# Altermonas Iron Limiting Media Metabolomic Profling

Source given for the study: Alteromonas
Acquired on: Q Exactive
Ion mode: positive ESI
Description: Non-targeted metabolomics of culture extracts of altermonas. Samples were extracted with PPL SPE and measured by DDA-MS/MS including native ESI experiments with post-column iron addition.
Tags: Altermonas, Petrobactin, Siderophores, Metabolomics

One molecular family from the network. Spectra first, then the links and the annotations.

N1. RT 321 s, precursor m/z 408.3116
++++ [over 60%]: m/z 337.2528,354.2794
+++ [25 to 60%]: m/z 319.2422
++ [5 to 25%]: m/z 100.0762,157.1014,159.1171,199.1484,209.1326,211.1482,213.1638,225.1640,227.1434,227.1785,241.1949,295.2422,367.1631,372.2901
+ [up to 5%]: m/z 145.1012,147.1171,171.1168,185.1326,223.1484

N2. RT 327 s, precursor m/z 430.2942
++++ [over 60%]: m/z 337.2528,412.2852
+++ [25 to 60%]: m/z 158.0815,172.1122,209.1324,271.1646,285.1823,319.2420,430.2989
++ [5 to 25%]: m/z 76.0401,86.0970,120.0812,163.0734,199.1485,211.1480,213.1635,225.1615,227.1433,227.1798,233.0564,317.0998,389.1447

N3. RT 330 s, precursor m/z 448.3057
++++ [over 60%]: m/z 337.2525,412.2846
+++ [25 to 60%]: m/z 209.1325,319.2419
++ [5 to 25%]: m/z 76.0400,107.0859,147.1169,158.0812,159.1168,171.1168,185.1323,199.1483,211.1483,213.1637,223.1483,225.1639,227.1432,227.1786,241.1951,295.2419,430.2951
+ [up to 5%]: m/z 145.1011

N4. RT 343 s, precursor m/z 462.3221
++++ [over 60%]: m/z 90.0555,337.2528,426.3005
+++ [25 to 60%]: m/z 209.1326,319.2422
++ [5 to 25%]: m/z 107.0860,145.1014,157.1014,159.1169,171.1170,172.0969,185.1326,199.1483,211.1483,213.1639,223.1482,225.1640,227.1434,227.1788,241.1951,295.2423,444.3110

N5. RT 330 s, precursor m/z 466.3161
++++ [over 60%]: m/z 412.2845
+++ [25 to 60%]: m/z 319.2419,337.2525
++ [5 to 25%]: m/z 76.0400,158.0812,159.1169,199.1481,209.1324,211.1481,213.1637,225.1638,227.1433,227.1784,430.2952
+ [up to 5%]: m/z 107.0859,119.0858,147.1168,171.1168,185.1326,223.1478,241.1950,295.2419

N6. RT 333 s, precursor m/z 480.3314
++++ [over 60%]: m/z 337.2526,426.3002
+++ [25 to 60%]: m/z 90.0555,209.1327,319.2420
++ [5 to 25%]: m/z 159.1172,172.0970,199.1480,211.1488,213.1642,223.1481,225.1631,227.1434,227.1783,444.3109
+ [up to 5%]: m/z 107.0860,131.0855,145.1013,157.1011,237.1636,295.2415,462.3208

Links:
N3 to N5: +18.0104, +H2O
N5 to N6: +14.0153, +CH2
N1 to N5: +58.0045, +C2H2O2
N2 to N5: +36.0219, +H4O2
N3 to N4: +14.0164, +CH2

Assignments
N5: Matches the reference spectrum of glycocholic acid. Formula C26H43NO6, ion [M+H]+, structure CC(CCC(=O)NCC(=O)O)C1CCC2C3C(O)CC4CC(O)CCC4(C)C3CC(O)C12C. Compound class: Lipids and lipid-like molecules / Steroids and steroid derivatives.
N3: Composition C26H42NO5+; not identified further. Likely class: Steroids and steroid derivatives.
N6: Ala-CA, C27H45NO6, [M+H]+, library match (level 2). SMILES CC(NC(=O)CCC(C)C1CCC2C3C(O)CC4CC(O)CCC4(C)C3CC(O)C12C)C(=O)O
N1: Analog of glycocholic acid (CC(CCC(=O)NCC(=O)O)C1CCC2C3C(O)CC4CC(O)CCC4(C)C3CC(O)C12C); mass difference -58.0055, -C2H2O2. (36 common, 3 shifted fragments) Formula C24H41NO4, [M+H]+. The scaffold is a hypothesis.
N2: Composition C26H40NO4+; not identified further.
N4: Composition C27H44NO5+; not identified further. Likely class: Steroids and steroid derivatives.
